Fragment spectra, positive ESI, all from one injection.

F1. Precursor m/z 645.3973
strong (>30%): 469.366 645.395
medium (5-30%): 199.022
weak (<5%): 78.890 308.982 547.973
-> Ion formula C35H58NaO9+; adduct and structure open. RT = 613 s.
Peak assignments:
- 199.022 = C6H8NaO6+
- 469.366 = C29H50NaO3+
- 645.395 = C35H58NaO9+ precursor

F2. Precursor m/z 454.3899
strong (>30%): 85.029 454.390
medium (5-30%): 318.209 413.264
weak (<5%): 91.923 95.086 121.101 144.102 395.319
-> Fragments are those of a acylcarnitine. Mass fits CAR 20:1, C27H51NO4, as [M+H]+. RT = 616 s.
Peak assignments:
- 85.029 = C4H5O2+
- 144.102 = C7H14NO2+
- 454.390 = C27H52NO4+ precursor

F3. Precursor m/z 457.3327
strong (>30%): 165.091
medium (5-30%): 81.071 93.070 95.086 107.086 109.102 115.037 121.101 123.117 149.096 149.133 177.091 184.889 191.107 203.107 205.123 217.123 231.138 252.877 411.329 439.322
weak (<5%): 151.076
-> Ion formula C29H45O4+; adduct and structure open. RT = 624 s.
Peak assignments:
- 81.071 = C6H9+
- 93.070 = C7H9+
- 95.086 = C7H11+
- 107.086 = C8H11+
- 109.102 = C8H13+
- 121.101 = C9H13+
- 123.117 = C9H15+
- 149.096 = C10H13O+
- 149.133 = C11H17+
- 151.076 = C9H11O2+
- 165.091 = C10H13O2+
- 177.091 = C11H13O2+
- 191.107 = C12H15O2+
- 203.107 = C13H15O2+
- 205.123 = C13H17O2+
- 217.123 = C14H17O2+
- 231.138 = C15H19O2+
- 411.329 = C28H43O2+ (CH2O2 lost)
- 439.322 = C29H43O3+ (H2O lost)

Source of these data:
Organism or sample type: Mus musculus
MS platform: Q Exactive
Method: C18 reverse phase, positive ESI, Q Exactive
Extract: methanol-water (4:1)
Health: healthy
Material: feces
Data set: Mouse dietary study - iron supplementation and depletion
Keywords: Dietary study, iron, metals
